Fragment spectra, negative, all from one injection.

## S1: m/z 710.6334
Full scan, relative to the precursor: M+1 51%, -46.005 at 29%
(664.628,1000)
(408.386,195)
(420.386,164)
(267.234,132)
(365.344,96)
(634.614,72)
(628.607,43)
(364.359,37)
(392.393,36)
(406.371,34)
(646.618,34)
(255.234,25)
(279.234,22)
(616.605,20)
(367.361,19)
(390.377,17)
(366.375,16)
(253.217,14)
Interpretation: Ion formula C43H84NO6-; adduct and structure open. Class: Sphingolipids. It comes off at 13.5 min. Collision energy 25.
Fragment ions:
  267.234 C17H31O2-
  365.344 C24H45O2-
  408.386 C26H50NO2-
  420.386 C27H50NO2-
  628.607 C42H78NO2- loss of CH6O4
  664.628 C42H82NO4- loss of CH2O2

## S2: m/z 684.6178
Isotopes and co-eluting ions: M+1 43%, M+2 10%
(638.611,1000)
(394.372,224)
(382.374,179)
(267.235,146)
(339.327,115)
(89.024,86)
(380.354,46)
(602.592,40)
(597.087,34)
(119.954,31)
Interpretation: Ion formula C41H82NO6-; adduct and structure open. Class: Sphingolipids. It comes off at 13.5 min. Collision energy 25.
Fragment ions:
  89.024 C3H5O3-
  339.327 C22H43O2-
  380.354 C24H46NO2-
  638.611 C40H80NO4- loss of CH2O2

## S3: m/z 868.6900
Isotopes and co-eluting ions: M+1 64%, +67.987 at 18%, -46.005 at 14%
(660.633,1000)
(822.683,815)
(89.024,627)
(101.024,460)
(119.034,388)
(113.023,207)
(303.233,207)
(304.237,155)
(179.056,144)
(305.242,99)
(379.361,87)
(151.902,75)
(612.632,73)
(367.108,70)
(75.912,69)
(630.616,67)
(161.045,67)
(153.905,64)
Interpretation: Ion formula C50H94NO10-; adduct and structure open. It comes off at 13.5 min. Collision energy 25.
Fragment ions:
  161.045 C6H9O5-
  179.056 C6H11O6-
  303.233 C20H31O2-
  612.632 C39H82NO3-
  660.633 C43H82NO3-
  822.683 C49H92NO8- loss of CH2O2

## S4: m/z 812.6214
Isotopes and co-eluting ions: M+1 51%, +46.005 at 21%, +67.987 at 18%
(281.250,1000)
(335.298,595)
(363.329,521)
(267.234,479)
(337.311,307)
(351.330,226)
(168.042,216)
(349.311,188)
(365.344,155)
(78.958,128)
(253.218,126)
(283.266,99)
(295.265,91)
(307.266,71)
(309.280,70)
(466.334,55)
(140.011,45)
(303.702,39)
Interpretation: Lipid: PE 41:2 (C46H88NO8P, [M-H]-). It comes off at 13.6 min. Collision energy 25.
Fragment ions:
  168.042 C8H8O4-•
  253.218 C16H29O2-
  267.234 C17H31O2-
  281.250 C18H33O2-
  283.266 C18H35O2-
  295.265 C19H35O2-
  307.266 C20H35O2-
  309.280 C20H37O2-
  365.344 C24H45O2-

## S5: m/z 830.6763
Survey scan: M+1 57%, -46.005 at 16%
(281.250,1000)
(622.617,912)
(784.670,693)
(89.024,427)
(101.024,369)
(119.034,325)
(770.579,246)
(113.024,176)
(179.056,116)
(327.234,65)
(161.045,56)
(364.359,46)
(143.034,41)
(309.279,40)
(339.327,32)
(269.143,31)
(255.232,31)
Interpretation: Ion formula C47H92NO10-; adduct and structure open. It comes off at 13.6 min. Collision energy 25.
Fragment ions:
  113.024 C5H5O3-
  143.034 C6H7O4-
  161.045 C6H9O5-
  179.056 C6H11O6-
  281.250 C18H33O2-
  327.234 C22H31O2-
  364.359 C24H46NO-
  622.617 C40H80NO3-
  784.670 C46H90NO8- loss of CH2O2

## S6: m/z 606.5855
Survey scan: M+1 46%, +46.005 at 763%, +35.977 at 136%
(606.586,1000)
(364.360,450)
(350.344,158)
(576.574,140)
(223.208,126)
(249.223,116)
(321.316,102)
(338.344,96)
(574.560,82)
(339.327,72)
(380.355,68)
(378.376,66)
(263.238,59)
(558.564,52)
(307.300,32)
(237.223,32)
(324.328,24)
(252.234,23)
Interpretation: Ion formula C39H76NO3-; adduct and structure open. It comes off at 13.6 min. Collision energy 25.
Fragment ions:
  223.208 C15H27O-
  237.223 C16H29O-
  249.223 C17H29O-
  252.234 C16H30NO-
  263.238 C18H31O-
  324.328 C21H42NO-
  338.344 C22H44NO-
  339.327 C22H43O2-
  350.344 C23H44NO-
  364.360 C24H46NO-
  378.376 C25H48NO-
  380.355 C24H46NO2-
  558.564 C38H72NO- loss of CH4O2
  574.560 C38H72NO2- loss of CH4O
  576.574 C38H74NO2- loss of CH2O
  606.586 C39H76NO3- precursor

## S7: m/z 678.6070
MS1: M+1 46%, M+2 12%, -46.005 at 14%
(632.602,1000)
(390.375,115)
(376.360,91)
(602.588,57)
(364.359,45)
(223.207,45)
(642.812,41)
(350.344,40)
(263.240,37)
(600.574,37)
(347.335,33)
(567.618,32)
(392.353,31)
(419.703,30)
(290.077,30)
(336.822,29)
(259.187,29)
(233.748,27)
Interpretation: Ion formula C42H80NO5-; adduct and structure open. It comes off at 13.6 min. Collision energy 25.
Fragment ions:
  223.207 C15H27O-
  350.344 C23H44NO-
  364.359 C24H46NO-
  376.360 C25H46NO-
  390.375 C26H48NO-
  632.602 C41H78NO3- loss of CH2O2

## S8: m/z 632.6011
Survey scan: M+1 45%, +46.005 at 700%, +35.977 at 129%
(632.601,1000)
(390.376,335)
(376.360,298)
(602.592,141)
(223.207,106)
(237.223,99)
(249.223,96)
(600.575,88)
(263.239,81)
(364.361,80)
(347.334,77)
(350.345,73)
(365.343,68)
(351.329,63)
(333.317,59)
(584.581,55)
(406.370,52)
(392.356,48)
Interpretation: Lipid Cer 41:2;O2 (C41H79NO3, [M-H]-); chains and positions are not fixed. It comes off at 13.6 min. Collision energy 25.
Fragment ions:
  223.207 C15H27O-
  237.223 C16H29O-
  249.223 C17H29O-
  263.239 C18H31O-
  333.317 C23H41O-
  347.334 C24H43O-
  350.345 C23H44NO-
  351.329 C23H43O2-
  365.343 C24H45O2-
  376.360 C25H46NO-
  390.376 C26H48NO-
  392.356 C25H46NO2-
  406.370 C26H48NO2-
  584.581 C40H74NO- loss of CH4O2
  600.575 C40H74NO2- loss of CH4O
  602.592 C40H76NO2- loss of CH2O
  632.601 C41H78NO3- precursor

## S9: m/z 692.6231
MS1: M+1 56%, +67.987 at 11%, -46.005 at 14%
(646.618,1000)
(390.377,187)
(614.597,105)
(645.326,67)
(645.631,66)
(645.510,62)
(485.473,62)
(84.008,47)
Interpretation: Ion formula C43H82NO5-; adduct and structure open. It comes off at 13.7 min. Collision energy 25.
Fragment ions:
  84.008 C3H2NO2-
  485.473 C34H61O-
  646.618 C42H80NO3- loss of CH2O2

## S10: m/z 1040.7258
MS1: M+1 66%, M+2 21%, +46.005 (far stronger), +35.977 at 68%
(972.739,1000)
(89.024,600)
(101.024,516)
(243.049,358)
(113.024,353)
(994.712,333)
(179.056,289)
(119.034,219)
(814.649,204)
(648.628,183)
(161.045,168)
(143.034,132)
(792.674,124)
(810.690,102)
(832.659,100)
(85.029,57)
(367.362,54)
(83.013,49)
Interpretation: Ion formula C55H103NNaO15-; adduct and structure open. Another ion of the same compound would help confirm this. It comes off at 13.7 min. Collision energy 25.
Fragment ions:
  113.024 C5H5O3-
  143.034 C6H7O4-
  179.056 C6H11O6-
  243.049 C8H12NaO7-
  648.628 C40H83NNaO3-

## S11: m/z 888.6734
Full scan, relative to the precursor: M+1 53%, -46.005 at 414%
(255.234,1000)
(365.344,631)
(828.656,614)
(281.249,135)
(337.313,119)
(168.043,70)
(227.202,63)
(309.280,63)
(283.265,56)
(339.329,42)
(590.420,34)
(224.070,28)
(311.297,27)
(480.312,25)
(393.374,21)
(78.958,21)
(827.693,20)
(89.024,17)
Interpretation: phosphatidylcholine; PC 16:0_24:1; C48H94NO8P; [M+HCOO]-. It comes off at 13.7 min. Collision energy 25.
Fragment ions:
  168.043 C4H11NO4P-
  227.202 C14H27O2-
  255.234 C16H31O2-
  281.249 C18H33O2-
  283.265 C18H35O2-
  309.280 C20H37O2-
  337.313 C22H41O2-
  365.344 C24H45O2-

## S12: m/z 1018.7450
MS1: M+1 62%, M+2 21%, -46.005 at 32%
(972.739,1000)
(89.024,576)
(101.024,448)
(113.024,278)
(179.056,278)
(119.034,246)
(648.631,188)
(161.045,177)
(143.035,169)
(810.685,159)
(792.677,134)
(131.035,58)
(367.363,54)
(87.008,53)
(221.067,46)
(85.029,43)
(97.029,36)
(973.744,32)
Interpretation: Ion formula C55H104NO15-; adduct and structure open. It comes off at 13.8 min. Collision energy 25.
Fragment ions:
  131.035 C5H7O4-
  143.035 C6H7O4-
  161.045 C6H9O5-
  179.056 C6H11O6-
  221.067 C8H13O7-
  648.631 C42H82NO3-
  810.685 C48H92NO8-
  972.739 C54H102NO13- loss of CH2O2

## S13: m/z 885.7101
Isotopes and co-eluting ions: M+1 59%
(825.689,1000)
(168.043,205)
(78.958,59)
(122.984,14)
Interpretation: Lipid SM 44:2;O2 (C49H97N2O6P, [M+HCOO]-); chains and positions are not fixed. It comes off at 13.8 min. Collision energy 25.
Fragment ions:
  168.043 C4H11NO4P-
  825.689 C48H94N2O6P- loss of C2H4O2

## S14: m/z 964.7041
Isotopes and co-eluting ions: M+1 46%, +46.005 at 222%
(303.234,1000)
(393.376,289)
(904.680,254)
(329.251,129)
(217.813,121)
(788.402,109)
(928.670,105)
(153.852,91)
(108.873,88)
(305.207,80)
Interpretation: Head-group and chain ions give phosphatidylcholine: PC 20:4_26:1, C54H98NO8P, [M+HCOO]-. Double-bond positions are not determined. It comes off at 13.8 min. Collision energy 25.
Fragment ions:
  303.234 C20H31O2-
  393.376 C26H49O2-

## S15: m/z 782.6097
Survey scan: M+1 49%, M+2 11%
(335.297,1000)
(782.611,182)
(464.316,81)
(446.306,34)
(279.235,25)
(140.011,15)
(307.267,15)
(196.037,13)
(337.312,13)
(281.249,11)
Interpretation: Likely formula C45H86NO7P ([M-H]-, ion C45H85NO7P-). It comes off at 13.9 min. Collision energy 25.
Fragment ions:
  335.297 C22H39O2-
  464.316 C23H47NO6P-
  782.611 C45H85NO7P- precursor

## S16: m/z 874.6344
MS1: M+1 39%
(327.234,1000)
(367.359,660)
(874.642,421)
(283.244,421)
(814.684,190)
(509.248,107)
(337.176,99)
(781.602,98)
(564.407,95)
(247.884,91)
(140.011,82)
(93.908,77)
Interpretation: Lipid: PE 22:6_24:0 (C51H90NO8P, [M-H]-). It comes off at 13.9 min. Collision energy 25.
Fragment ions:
  283.244 C21H31-
  327.234 C22H31O2-
  367.359 C24H47O2-
  564.407 C36H54NO4-
  874.642 C51H89NO8P- precursor

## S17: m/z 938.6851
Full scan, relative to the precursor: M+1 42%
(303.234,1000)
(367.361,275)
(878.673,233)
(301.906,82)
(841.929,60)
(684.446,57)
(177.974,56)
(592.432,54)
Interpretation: Likely formula C52H96NO8P ([M+HCOO]-, ion C53H97NO10P-). It comes off at 13.9 min. Collision energy 25.
Fragment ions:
  303.234 C20H31O2-

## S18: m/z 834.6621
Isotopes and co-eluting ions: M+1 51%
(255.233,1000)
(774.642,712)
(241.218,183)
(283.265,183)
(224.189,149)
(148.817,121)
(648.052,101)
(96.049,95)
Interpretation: Ion formula C46H93NO9P-; adduct and structure open. It comes off at 13.9 min. Collision energy 25.
Fragment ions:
  241.218 C15H29O2-
  255.233 C16H31O2-
  283.265 C18H35O2-
  774.642 C44H89NO7P- loss of C2H4O2

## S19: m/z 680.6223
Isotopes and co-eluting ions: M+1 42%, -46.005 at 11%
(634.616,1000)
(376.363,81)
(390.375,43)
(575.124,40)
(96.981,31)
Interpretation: Ion formula C42H82NO5-; adduct and structure open. It comes off at 14.0 min. Collision energy 25.
Fragment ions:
  390.375 C26H48NO-
  634.616 C41H80NO3- loss of CH2O2

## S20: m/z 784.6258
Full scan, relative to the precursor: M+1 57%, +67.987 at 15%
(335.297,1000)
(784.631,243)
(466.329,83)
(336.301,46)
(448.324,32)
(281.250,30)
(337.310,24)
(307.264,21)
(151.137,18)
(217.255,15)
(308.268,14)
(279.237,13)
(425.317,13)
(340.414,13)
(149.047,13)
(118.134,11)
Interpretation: Likely formula C45H88NO7P ([M-H]-, ion C45H87NO7P-). Class: Glycerophospholipids. It comes off at 14.0 min. Collision energy 25.
Fragment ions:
  335.297 C22H39O2-
  784.631 C45H87NO7P- precursor

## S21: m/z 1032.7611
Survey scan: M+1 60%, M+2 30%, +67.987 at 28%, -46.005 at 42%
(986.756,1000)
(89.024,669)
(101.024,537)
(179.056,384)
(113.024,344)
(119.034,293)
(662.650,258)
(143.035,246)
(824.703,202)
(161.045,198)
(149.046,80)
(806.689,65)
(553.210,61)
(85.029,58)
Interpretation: Ion formula C56H106NO15-; adduct and structure open. It comes off at 14.0 min. Collision energy 25.
Fragment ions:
  101.024 C4H5O3-
  119.034 C4H7O4-
  143.035 C6H7O4-
  149.046 C5H9O5-
  161.045 C6H9O5-
  179.056 C6H11O6-
  806.689 C49H92NO7-
  824.703 C49H94NO8-
  986.756 C55H104NO13- loss of CH2O2

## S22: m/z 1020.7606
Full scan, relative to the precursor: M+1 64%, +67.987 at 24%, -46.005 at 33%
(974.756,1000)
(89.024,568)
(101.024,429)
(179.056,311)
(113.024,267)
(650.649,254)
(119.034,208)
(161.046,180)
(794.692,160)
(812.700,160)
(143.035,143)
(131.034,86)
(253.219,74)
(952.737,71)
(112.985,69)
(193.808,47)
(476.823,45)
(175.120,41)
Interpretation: Ion formula C55H106NO15-; adduct and structure open. It comes off at 14.0 min. Collision energy 25.
Fragment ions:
  113.024 C5H5O3-
  119.034 C4H7O4-
  143.035 C6H7O4-
  161.046 C6H9O5-
  179.056 C6H11O6-
  650.649 C42H84NO3-
  794.692 C48H92NO7-
  812.700 C48H94NO8-
  974.756 C54H104NO13- loss of CH2O2

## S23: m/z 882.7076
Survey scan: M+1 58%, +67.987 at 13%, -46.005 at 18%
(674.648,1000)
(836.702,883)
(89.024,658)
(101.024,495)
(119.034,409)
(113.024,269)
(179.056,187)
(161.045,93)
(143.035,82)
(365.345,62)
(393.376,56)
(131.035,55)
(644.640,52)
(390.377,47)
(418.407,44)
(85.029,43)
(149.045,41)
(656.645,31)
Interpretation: Ion formula C51H96NO10-; adduct and structure open. It comes off at 14.1 min. Collision energy 25.
Fragment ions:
  85.029 C4H5O2-
  119.034 C4H7O4-
  131.035 C5H7O4-
  143.035 C6H7O4-
  149.045 C5H9O5-
  161.045 C6H9O5-
  179.056 C6H11O6-
  418.407 C28H52NO-
  674.648 C44H84NO3-
  836.702 C50H94NO8- loss of CH2O2

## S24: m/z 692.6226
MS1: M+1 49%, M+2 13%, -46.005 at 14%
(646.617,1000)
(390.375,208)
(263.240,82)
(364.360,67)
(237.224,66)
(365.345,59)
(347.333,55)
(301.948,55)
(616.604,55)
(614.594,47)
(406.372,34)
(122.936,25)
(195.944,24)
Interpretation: Ion formula C43H82NO5-; adduct and structure open. Class: Sphingolipids. It comes off at 14.1 min. Collision energy 25.
Fragment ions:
  237.224 C16H29O-
  263.240 C18H31O-
  347.333 C24H43O-
  364.360 C24H46NO-
  365.345 C24H45O2-
  390.375 C26H48NO-
  616.604 C41H78NO2- loss of C2H4O3
  646.617 C42H80NO3- loss of CH2O2

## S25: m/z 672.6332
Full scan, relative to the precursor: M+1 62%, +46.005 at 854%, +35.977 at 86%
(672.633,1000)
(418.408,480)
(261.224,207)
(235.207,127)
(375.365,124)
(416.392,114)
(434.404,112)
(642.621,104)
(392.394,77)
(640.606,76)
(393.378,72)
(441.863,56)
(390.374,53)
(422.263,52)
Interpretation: Likely formula C44H83NO3 ([M-H]-, ion C44H82NO3-). It comes off at 14.2 min. Collision energy 25.
Fragment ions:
  235.207 C16H27O-
  261.224 C18H29O-
  375.365 C26H47O-
  416.392 C28H50NO-
  418.408 C28H52NO-
  640.606 C43H78NO2- loss of CH4O
  642.621 C43H80NO2- loss of CH2O
  672.633 C44H82NO3- precursor

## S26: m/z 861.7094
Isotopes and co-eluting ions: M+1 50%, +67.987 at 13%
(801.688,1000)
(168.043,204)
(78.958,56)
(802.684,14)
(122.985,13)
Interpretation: Level 3: SM 42:0;O2 | C47H97N2O6P | [M+HCOO]-. Sum composition; the individual chains are not resolved. It comes off at 14.2 min. Collision energy 25.
Fragment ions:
  168.043 C4H11NO4P-
  801.688 C46H94N2O6P- loss of C2H4O2

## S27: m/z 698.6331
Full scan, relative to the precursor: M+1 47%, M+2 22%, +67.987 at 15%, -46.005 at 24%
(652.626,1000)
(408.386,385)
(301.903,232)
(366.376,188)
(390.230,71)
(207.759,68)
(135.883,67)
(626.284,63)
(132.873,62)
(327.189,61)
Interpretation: Ion formula C42H84NO6-; adduct and structure open. It comes off at 14.3 min. Collision energy 25.
Fragment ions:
  366.376 C24H48NO-
  408.386 C26H50NO2-
  652.626 C41H82NO4- loss of CH2O2

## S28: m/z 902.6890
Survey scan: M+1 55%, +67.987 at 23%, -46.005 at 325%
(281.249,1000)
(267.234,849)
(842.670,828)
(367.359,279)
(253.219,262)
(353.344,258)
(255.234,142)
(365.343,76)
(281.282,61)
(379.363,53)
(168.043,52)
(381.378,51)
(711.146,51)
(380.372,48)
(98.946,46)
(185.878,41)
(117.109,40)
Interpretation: phosphatidylcholine; PC 41:1; C49H96NO8P; [M+HCOO]-. Only the total of carbons and double bonds is known. It comes off at 14.4 min. Collision energy 25.
Fragment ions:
  168.043 C4H11NO4P-
  253.219 C16H29O2-
  255.234 C16H31O2-
  267.234 C17H31O2-
  281.249 C18H33O2-
  353.344 C23H45O2-
  365.343 C24H45O2-
  367.359 C24H47O2-

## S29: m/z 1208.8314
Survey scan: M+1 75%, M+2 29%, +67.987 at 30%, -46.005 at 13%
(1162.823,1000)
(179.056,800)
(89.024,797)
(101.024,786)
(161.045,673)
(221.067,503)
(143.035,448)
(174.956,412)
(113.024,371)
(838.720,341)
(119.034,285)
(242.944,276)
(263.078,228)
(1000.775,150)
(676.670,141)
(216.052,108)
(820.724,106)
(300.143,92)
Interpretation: Ion formula C63H118NO20-; adduct and structure open. It comes off at 14.4 min. Collision energy 25.
Fragment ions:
  113.024 C5H5O3-
  143.035 C6H7O4-
  161.045 C6H9O5-
  179.056 C6H11O6-
  216.052 C8H10NO6-
  221.067 C8H13O7-
  263.078 C10H15O8-
  1162.823 C62H116NO18- loss of CH2O2

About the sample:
Source: Homo sapiens
Mass spectrometer: ABI Sciex 6600 TripleTOF
Sample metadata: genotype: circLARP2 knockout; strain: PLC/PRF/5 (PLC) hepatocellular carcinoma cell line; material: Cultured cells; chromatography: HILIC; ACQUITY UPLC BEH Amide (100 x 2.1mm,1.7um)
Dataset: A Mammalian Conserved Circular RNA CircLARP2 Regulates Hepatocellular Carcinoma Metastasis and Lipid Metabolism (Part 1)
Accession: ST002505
